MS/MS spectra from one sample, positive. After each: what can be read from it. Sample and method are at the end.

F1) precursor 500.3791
81.070 <7> "C6H9+", 84.081 <6>, 85.029 <79> "C4H5O2+", 89.060 <6> "C4H9O2+", 91.054 <9> "C7H7+", 93.070 <6> "C7H9+", 95.086 <9> "C7H11+", 97.029 <22> "C5H5O2+",
97.065 <7> "C6H9O+", 99.044 <9> "C5H7O2+", 107.086 <7> "C8H11+", 109.029 <7> "C6H5O2+", 109.065 <7> "C7H9O+", 115.076 <24> "C6H11O2+", 117.091 <100> "C6H13O2+", 119.086 <6> "C9H11+",
121.102 <6> "C9H13+", 123.081 <7> "C8H11O+", 127.039 <31> "C6H7O3+", 135.081 <6> "C9H11O+", 136.062 <7>, 145.050 <41> "C6H9O4+", 146.081 <37>, 163.061 <8> "C6H11O5+",
175.133 <47> "C9H19O3+", 233.175 <22> "C12H25O4+", 451.196 <6>, 483.355 <7>
What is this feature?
The ion is C24H54NO9+. It comes off at 482 s.

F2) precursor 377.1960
79.055 <27> "C6H7+", 81.070 <81> "C6H9+", 91.054 <29> "C7H7+", 93.070 <32> "C7H9+", 95.086 <32> "C7H11+", 105.070 <26> "C8H9+", 107.086 <47> "C8H11+", 109.065 <30> "C7H9O+",
109.102 <28> "C8H13+", 119.085 <30> "C9H11+", 123.081 <32> "C8H11O+", 131.086 <25> "C10H11+", 133.101 <36> "C10H13+", 135.080 <36> "C9H11O+", 145.101 <33> "C11H13+", 147.080 <28> "C10H11O+",
157.101 <38> "C12H13+", 161.096 <35> "C11H13O+", 171.117 <29> "C13H15+", 173.096 <31> "C12H13O+", 175.112 <31> "C12H15O+", 177.091 <29> "C11H13O2+", 239.144 <30> "C17H19O+", 299.165 <33> "C19H23O3+ (loss of C2H6O3)",
313.180 <27> "C20H25O3+ (loss of CH2O2 + H2O)", 341.175 <31> "C21H25O4+ (loss of 2 H2O)", 359.185 <50> "C21H27O5+ (loss of H2O)", 377.197 <100> "C21H29O6+ precursor"
Annotation?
The ion is C21H29O6+. It comes off at 472 s.

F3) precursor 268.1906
95.086 <4> "C7H11+", 96.081 <33> "C6H10N+", 98.097 <8> "C6H12N+", 109.101 <10> "C8H13+", 114.091 <17> "C6H12NO+", 119.086 <10> "C9H11+", 126.092 <12> "C7H12NO+", 137.096 <71> "C9H13O+",
233.154 <8> "C15H21O2+ (loss of H2O + NH3)", 250.180 <100> "C15H24NO2+ (loss of H2O)"
What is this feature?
The ion is C15H26NO3+. It comes off at 478 s.
Candidates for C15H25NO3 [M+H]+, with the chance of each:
- 2-[1-[(2-oxoazepan-1-yl)methyl]cyclohexyl]acetic acid, O=C(O)CC1(CN2CCCCCC2=O)CCCCC1 (25%)
- none of these (75%)

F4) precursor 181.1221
79.054 <1> "C6H7+", 81.070 <2> "C6H9+", 93.070 <4> "C7H9+ (loss of C4H8O2)", 95.086 <6> "C7H11+ (loss of C4H6O2)", 107.086 <10> "C8H11+ (loss of C3H6O2)", 109.101 <1> "C8H13+ (loss of C3H4O2)", 119.086 <1> "C9H11+ (loss of C2H6O2)", 121.065 <2> "C8H9O+ (loss of C3H8O)",
121.101 <7> "C9H13+ (loss of C2H4O2)", 123.081 <2> "C8H11O+ (loss of C3H6O)", 125.060 <2> "C7H9O2+ (loss of C4H8)", 135.117 <21> "C10H15+ (loss of CH2O2)", 139.076 <4> "C8H11O2+ (loss of C3H6)", 145.101 <5> "C11H13+ (loss of 2 H2O)", 149.096 <1>, 153.128 <1> "C10H17O+ (loss of CO)",
163.112 <17> "C11H15O+ (loss of H2O)", 181.122 <100> "C11H17O2+ precursor"
Which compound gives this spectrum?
Neutral formula C11H16O2 ([M+H]+); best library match Dihydroactinidiolide, SMILES CC1(C)CCCC2(C)OC(=O)C=C12. Regioisomers cannot be ruled out by MS2. It comes off at 480 s.

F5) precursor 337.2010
81.070 <11> "C6H9+", 93.070 <9> "C7H9+", 95.086 <10> "C7H11+", 97.029 <28> "C5H5O2+", 105.070 <8> "C8H9+", 107.086 <11> "C8H11+", 109.065 <10> "C7H9O+", 109.101 <9> "C8H13+",
119.086 <11> "C9H11+", 121.101 <10> "C9H13+", 123.081 <11> "C8H11O+", 133.101 <11> "C10H13+", 135.081 <9> "C9H11O+", 145.101 <9> "C11H13+", 147.117 <11> "C11H15+", 151.076 <35> "C9H11O2+",
165.128 <13> "C11H17O+", 171.117 <8> "C13H15+", 175.112 <11> "C12H15O+", 189.127 <12> "C13H17O+", 207.138 <17> "C13H19O2+", 217.123 <9> "C14H17O2+", 235.133 <88> "C14H19O3+", 301.216 <15>,
305.175 <10> "C18H25O4+ (loss of CH4O)", 319.154 <9>, 319.190 <11> "C19H27O4+ (loss of H2O)", 337.201 <100> "C19H29O5+ precursor"
Identity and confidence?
The ion is C19H29O5+. It comes off at 485 s.

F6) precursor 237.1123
75.044 <7> "C3H7O2+", 81.070 <5> "C6H9+", 93.070 <7> "C7H9+", 95.049 <7> "C6H7O+", 95.086 <7> "C7H11+", 97.065 <51> "C6H9O+", 105.034 <53> "C7H5O+", 107.086 <7> "C8H11+",
109.065 <10> "C7H9O+", 109.101 <6> "C8H13+", 115.075 <100> "C6H11O2+", 119.085 <6> "C9H11+", 121.101 <7> "C9H13+", 123.081 <6> "C8H11O+", 131.086 <6> "C10H11+", 133.101 <6> "C10H13+",
145.101 <6> "C11H13+ (loss of C2H4O4)", 149.096 <5> "C10H13O+ (loss of C3H4O3)", 159.117 <9> "C12H15+ (loss of CH2O4)", 163.075 <39> "C10H11O2+ (loss of C3H6O2)", 173.133 <7>, 177.091 <6> "C11H13O2+ (loss of C2H4O2)", 177.128 <12>, 191.143 <9>,
192.138 <16>, 205.122 <7>, 219.138 <21>, 219.173 <6>
What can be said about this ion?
C13H17O4+; most likely C13H16O4 as [M+H]+. No structure assigned. It comes off at 489 s.

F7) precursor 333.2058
81.070 <43> "C6H9+", 85.065 <33> "C5H9O+", 93.070 <36> "C7H9+", 95.086 <44> "C7H11+", 107.086 <48> "C8H11+", 109.065 <41> "C7H9O+", 109.101 <34> "C8H13+", 123.080 <34> "C8H11O+",
133.101 <37> "C10H13+", 135.081 <33> "C9H11O+", 145.101 <44> "C11H13+", 157.101 <44> "C12H13+", 159.117 <35> "C12H15+", 162.055 <65>, 171.117 <42> "C13H15+", 173.096 <31> "C12H13O+",
177.091 <38> "C11H13O2+", 227.143 <32> "C16H19O+", 255.138 <50> "C17H19O2+ (loss of C3H10O2)", 269.154 <42> "C18H21O2+ (loss of C2H8O2)", 273.150 <40> "C17H21O3+ (loss of C3H8O)", 283.170 <32> "C19H23O2+ (loss of CH6O2)", 287.165 <36> "C18H23O3+ (loss of C2H6O)", 297.185 <38> "C20H25O2+ (loss of 2 H2O)",
301.181 <53> "C19H25O3+ (loss of CH4O)", 315.159 <76>, 315.196 <97> "C20H27O3+ (loss of H2O)", 333.207 <100> "C20H29O4+ precursor"
What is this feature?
The ion is C20H29O4+. It comes off at 484 s.

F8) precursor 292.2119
95.086 <11> "C7H11+", 103.075 <4> "C5H11O2+", 109.101 <11> "C8H13+", 199.133 <100> "C11H19O3+ (loss of C3H11NO2)"
What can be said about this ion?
The ion is C14H30NO5+. It comes off at 485 s.

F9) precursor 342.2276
81.070 <8> "C6H9+", 91.054 <33> "C7H7+", 95.086 <23> "C7H11+", 97.101 <12> "C7H13+", 107.086 <11> "C8H11+", 119.086 <8> "C9H11+", 123.081 <9> "C8H11O+", 125.096 <8> "C8H13O+",
133.101 <9> "C10H13+", 140.107 <100> "C8H14NO+", 158.118 <41> "C8H16NO2+", 159.117 <8> "C12H15+", 172.133 <36> "C9H18NO2+", 179.107 <10> "C11H15O2+", 182.154 <8> "C11H20NO+", 187.112 <9> "C13H15O+",
205.122 <10>, 233.118 <11>, 243.175 <7> "C17H23O+ (loss of CH9NO4)", 261.185 <11> "C17H25O2+ (loss of CH7NO3)", 271.169 <10> "C18H23O2+ (loss of H9NO3)", 289.180 <20> "C18H25O3+ (loss of 2 H2O + NH3)", 293.138 <9>, 307.155 <10>,
307.191 <22> "C18H27O4+ (loss of H2O + NH3)", 324.218 <8> "C18H30NO4+ (loss of H2O)", 325.165 <9>, 325.202 <9> "C18H29O5+ (loss of NH3)"
What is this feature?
The ion is C18H32NO5+. It comes off at 488 s.

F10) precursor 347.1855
83.049 <10> "C5H7O+", 95.086 <13> "C7H11+", 107.086 <17> "C8H11+", 109.065 <11> "C7H9O+", 109.101 <10> "C8H13+", 119.086 <11> "C9H11+", 133.101 <12> "C10H13+", 135.080 <12> "C9H11O+",
145.101 <13> "C11H13+", 147.081 <11> "C10H11O+", 149.096 <12> "C10H13O+", 157.101 <10> "C12H13+", 175.112 <10> "C12H15O+", 177.091 <13> "C11H13O2+", 187.112 <11> "C13H15O+", 205.123 <12> "C13H17O2+",
241.122 <10> "C16H17O2+", 241.159 <10> "C17H21O+", 255.139 <10> "C17H19O2+ (loss of C3H8O3)", 269.121 <9>, 269.155 <16> "C18H21O2+ (loss of C2H6O3)", 283.171 <16>, 287.166 <10>, 291.122 <24> "C16H19O5+ (loss of C4H8)",
301.181 <17> "C19H25O3+ (loss of CH2O2)", 311.166 <14>, 329.176 <38> "C20H25O4+ (loss of H2O)", 347.186 <100> "C20H27O5+ precursor"
What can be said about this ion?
The ion is C20H27O5+. It comes off at 488 s.

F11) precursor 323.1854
93.070 <26> "C7H9+", 95.086 <35> "C7H11+", 105.070 <28> "C8H9+", 107.086 <27> "C8H11+", 119.086 <33> "C9H11+", 121.065 <29> "C8H9O+", 121.101 <26> "C9H13+", 123.081 <27> "C8H11O+",
133.101 <38> "C10H13+", 145.101 <37> "C11H13+", 149.096 <25> "C10H13O+", 157.102 <31> "C12H13+", 159.117 <36> "C12H15+", 161.096 <68> "C11H13O+", 171.117 <30> "C13H15+", 175.112 <35> "C12H15O+",
185.132 <32> "C14H17+", 227.143 <34> "C16H19O+ (loss of C2H8O4)", 231.102 <36>, 231.174 <100> "C16H23O+ (loss of C2H4O4)", 245.154 <50> "C16H21O2+ (loss of C2H6O3)", 259.169 <37> "C17H23O2+ (loss of CH2O2 + H2O)", 261.185 <32> "C17H25O2+ (loss of CH2O3)", 273.149 <27> "C17H21O3+ (loss of CH6O2)",
287.165 <51> "C18H23O3+ (loss of 2 H2O)", 291.160 <27> "C17H23O4+ (loss of CH4O)", 305.175 <98> "C18H25O4+ (loss of H2O)", 323.186 <59> "C18H27O5+ precursor"
Which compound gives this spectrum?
The ion is C18H27O5+. It comes off at 485 s.

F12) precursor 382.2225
81.069 <4>, 125.058 <7>, 139.075 <6> "C8H11O2+", 147.117 <8> "C11H15+", 161.133 <5> "C12H17+", 195.138 <8> "C12H19O2+", 217.122 <7> "C14H17O2+", 245.118 <5>,
255.174 <6> "C18H23O+", 273.185 <17> "C18H25O2+", 283.170 <10> "C19H23O2+ (loss of CH9NO4)", 291.196 <18> "C18H27O3+ (loss of C2H5NO3)", 301.180 <24> "C19H25O3+ (loss of CH7NO3)", 319.190 <18> "C19H27O4+ (loss of CH5NO2)", 329.175 <9> "C20H25O4+ (loss of 2 H2O + NH3)", 347.150 <5>,
347.186 <100> "C20H27O5+ (loss of H2O + NH3)", 365.159 <4>, 365.197 <56> "C20H29O6+ (loss of NH3)"
Identity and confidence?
C20H32NO6+; most likely C20H28O6 as [M+NH4]+. No structure assigned. It comes off at 491 s.

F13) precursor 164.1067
93.070 <8> "C7H9+ (loss of C3H5NO)", 105.034 <16> "C7H5O+ (loss of C3H9N)", 105.070 <3> "C8H9+ (loss of C2H5NO)", 106.037 <32>, 119.049 <60> "C8H7O+ (loss of C2H7N)", 136.076 <3> "C8H10NO+ (loss of C2H4)", 164.107 <100> "C10H14NO+ precursor"
What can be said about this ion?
The ion is C10H14NO+. It comes off at 478 s.

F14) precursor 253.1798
81.070 <15> "C6H9+", 85.065 <27> "C5H9O+", 93.070 <14> "C7H9+", 95.086 <21> "C7H11+", 105.070 <19> "C8H9+", 107.086 <23> "C8H11+", 119.086 <34> "C9H11+", 121.101 <22> "C9H13+",
131.086 <13> "C10H11+", 133.101 <35> "C10H13+", 143.086 <22>, 145.101 <14>, 147.117 <29> "C11H15+", 157.101 <36> "C12H13+ (loss of C3H12O3)", 159.117 <100> "C12H15+ (loss of C3H10O3)", 161.096 <21>,
161.133 <12> "C12H17+ (loss of C3H8O3)", 171.117 <12> "C13H15+ (loss of C2H10O3)", 173.133 <78> "C13H17+ (loss of C2H8O3)", 175.112 <11> "C12H15O+ (loss of C3H10O2)", 177.128 <17> "C12H17O+ (loss of C3H8O2)", 179.107 <15> "C11H15O2+ (loss of C4H10O)", 187.148 <17> "C14H19+ (loss of CH6O3)", 199.148 <54> "C15H19+ (loss of 3 H2O)",
211.052 <29>, 217.159 <48> "C15H21O+ (loss of 2 H2O)", 235.169 <33> "C15H23O2+ (loss of H2O)", 253.181 <13> "C15H25O3+ precursor"
Identity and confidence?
The ion is C15H25O3+. It comes off at 487 s.

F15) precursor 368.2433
95.086 <10> "C7H11+", 107.086 <10> "C8H11+", 119.085 <8> "C9H11+", 121.101 <12> "C9H13+", 123.081 <8> "C8H11O+", 131.049 <15> "C9H7O+", 145.101 <9> "C11H13+", 149.060 <10> "C9H9O2+",
163.076 <41> "C10H11O2+", 164.083 <100> "C10H12O2+•", 171.117 <8> "C13H15+", 231.139 <9>, 245.154 <9>, 255.138 <8> "C17H19O2+", 273.149 <13> "C17H21O3+ (loss of C3H13NO2)", 287.165 <16> "C18H23O3+ (loss of C2H11NO2)",
287.201 <16> "C19H27O2+ (loss of CH7NO3)", 290.988 <74>, 291.159 <10> "C17H23O4+ (loss of C3H11NO)", 305.175 <21> "C18H25O4+ (loss of C2H9NO)", 315.159 <13>, 315.196 <15> "C20H27O3+ (loss of 2 H2O + NH3)", 319.155 <15>, 333.170 <33>,
333.207 <34> "C20H29O4+ (loss of H2O + NH3)", 351.143 <9>, 351.180 <31>, 351.218 <10> "C20H31O5+ (loss of NH3)"
Identity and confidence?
C20H34NO5+; most likely C20H30O5 as [M+NH4]+. No structure assigned. It comes off at 484 s.

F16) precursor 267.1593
85.065 <22> "C5H9O+", 93.070 <19> "C7H9+", 95.086 <20> "C7H11+", 97.065 <20> "C6H9O+", 99.044 <43> "C5H7O2+", 105.070 <18> "C8H9+", 107.086 <26> "C8H11+", 109.065 <22> "C7H9O+",
119.086 <22> "C9H11+", 121.101 <24> "C9H13+", 123.081 <25> "C8H11O+", 133.101 <21> "C10H13+", 147.117 <19> "C11H15+", 161.133 <21> "C12H17+", 163.112 <36> "C11H15O+", 171.117 <21> "C13H15+ (loss of C2H8O4)",
189.128 <40> "C13H17O+ (loss of C2H6O3)", 191.106 <27> "C12H15O2+ (loss of C3H8O2)", 193.123 <23> "C12H17O2+ (loss of C3H6O2)", 205.122 <26> "C13H17O2+ (loss of C2H6O2)", 207.138 <95> "C13H19O2+ (loss of C2H4O2)", 217.123 <30> "C14H17O2+ (loss of CH6O2)", 221.154 <19> "C14H21O2+ (loss of CH2O2)", 223.133 <22> "C13H19O3+ (loss of C2H4O)",
231.139 <55> "C15H19O2+ (loss of 2 H2O)", 235.133 <42> "C14H19O3+ (loss of CH4O)", 249.149 <100> "C15H21O3+ (loss of H2O)", 267.160 <60> "C15H23O4+ precursor"
What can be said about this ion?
The ion is C15H23O4+. It comes off at 472 s.

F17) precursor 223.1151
95.086 <5> "C7H11+", 107.086 <7> "C8H11+", 109.101 <4> "C8H13+", 121.101 <4> "C9H13+", 145.101 <5> "C11H13+ (loss of C2H6OS)", 149.023 <39>, 151.058 <16> "C9H11S+ (loss of C4H8O)", 157.101 <8> "C12H13+ (loss of CH6OS)",
162.050 <6>, 163.058 <100> "C10H11S+ (loss of C3H8O)", 163.111 <6> "C11H15O+ (loss of C2H4S)", 172.125 <44> "C13H16+•", 176.065 <12> "C11H12S+•", 177.073 <65> "C11H13S+ (loss of C2H6O)", 181.122 <4>, 205.104 <22> "C13H17S+ (loss of H2O)",
205.122 <5>, 205.158 <6>, 223.115 <83> "C13H19OS+ precursor"
What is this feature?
The ion is C13H19OS+. Likely class: Thiophenols. It comes off at 486 s.

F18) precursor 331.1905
81.070 <21> "C6H9+", 85.029 <28> "C4H5O2+", 93.070 <17> "C7H9+", 95.086 <24> "C7H11+", 99.044 <32> "C5H7O2+", 105.070 <16> "C8H9+", 107.086 <24> "C8H11+", 109.065 <16> "C7H9O+",
119.086 <18> "C9H11+", 121.101 <22> "C9H13+", 123.080 <14> "C8H11O+", 133.101 <21> "C10H13+", 135.081 <13> "C9H11O+", 145.101 <15> "C11H13+", 151.112 <16> "C10H15O+", 157.101 <15> "C12H13+",
203.107 <44> "C13H15O2+", 239.180 <14> "C18H23+ (loss of C2H4O4)", 267.175 <15> "C19H23O+ (loss of CH2O2 + H2O)", 271.136 <14>, 271.168 <15>, 277.215 <14>, 285.186 <20> "C19H25O2+ (loss of CH2O2)", 295.171 <16>,
295.227 <16>, 313.145 <17>, 313.181 <41>, 331.192 <100> "C20H27O4+ precursor"
Best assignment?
The ion is C20H27O4+. It comes off at 490 s.

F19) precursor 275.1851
109.101 <22> "C8H13+", 199.133 <100> "C11H19O3+ (loss of C3H8O2)"
What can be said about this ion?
C14H27O5+; most likely C14H26O5 as [M+H]+. No structure assigned. It comes off at 482 s.

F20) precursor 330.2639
81.070 <15> "C6H9+", 85.029 <12> "C4H5O2+", 85.065 <14> "C5H9O+", 93.070 <15> "C7H9+", 95.086 <19> "C7H11+", 105.070 <12> "C8H9+", 107.086 <17> "C8H11+", 119.086 <26> "C9H11+",
121.101 <18> "C9H13+", 133.101 <21> "C10H13+", 143.086 <21> "C11H11+", 147.117 <28> "C11H15+", 153.091 <12> "C9H13O2+", 157.101 <33> "C12H13+", 159.117 <89> "C12H15+", 161.096 <24> "C11H13O+",
161.132 <13> "C12H17+", 173.133 <74> "C13H17+", 175.112 <12> "C12H15O+", 177.128 <18> "C12H17O+", 187.148 <21>, 199.148 <69> "C15H19+", 205.158 <12>, 217.159 <83> "C15H21O+",
235.169 <100> "C15H23O2+ (loss of C3H13NO2)", 253.180 <32> "C15H25O3+ (loss of C3H11NO)", 277.180 <13>, 281.139 <12>
What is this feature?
C18H36NO4+; most likely C18H32O4 as [M+NH4]+. No structure assigned. It comes off at 487 s.

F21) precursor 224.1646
150.091 <3> "C9H12NO+ (loss of C4H10O)", 152.107 <3> "C9H14NO+ (loss of C4H8O)", 163.099 <3>, 164.061 <3>, 164.107 <21> "C10H14NO+ (loss of C3H8O)", 178.122 <4> "C11H16NO+ (loss of C2H6O)", 206.154 <62> "C13H20NO+ (loss of H2O)", 224.165 <100> "C13H22NO2+ precursor"
Annotation?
The ion is C13H22NO2+. It comes off at 489 s.

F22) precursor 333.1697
81.070 <21> "C6H9+", 93.070 <13> "C7H9+", 95.086 <16> "C7H11+", 105.070 <13> "C8H9+", 107.086 <24> "C8H11+", 109.065 <25> "C7H9O+", 109.101 <14> "C8H13+", 119.086 <16> "C9H11+",
121.101 <16> "C9H13+", 123.081 <13> "C8H11O+", 131.049 <33> "C9H7O+", 133.101 <19> "C10H13+", 135.080 <21> "C9H11O+", 137.060 <27> "C8H9O2+", 141.091 <23> "C8H13O2+", 149.096 <13> "C10H13O+",
157.101 <13> "C12H13+", 163.076 <36> "C10H11O2+", 173.060 <24> "C11H9O2+", 205.086 <15> "C12H13O3+", 241.123 <23> "C16H17O2+ (loss of C3H8O3)", 259.133 <100> "C16H19O3+ (loss of C3H6O2)", 273.150 <19> "C17H21O3+ (loss of C2H4O2)", 287.165 <14> "C18H23O3+ (loss of CH2O2)",
297.186 <14>, 315.159 <23> "C19H23O4+ (loss of H2O)", 315.197 <26>, 333.170 <76> "C19H25O5+ precursor"
Which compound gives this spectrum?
The ion is C19H25O5+. It comes off at 478 s.

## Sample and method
Source given for the study: environmental samples
Mass spectrometer: Q Exactive
Study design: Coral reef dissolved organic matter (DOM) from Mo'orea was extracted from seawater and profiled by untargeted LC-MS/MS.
Method: Q Exactive LC-MS/MS, PPL extract
Setting: coral reef, Mo'orea
Material: seawater DOM (PPL extract)
Dataset: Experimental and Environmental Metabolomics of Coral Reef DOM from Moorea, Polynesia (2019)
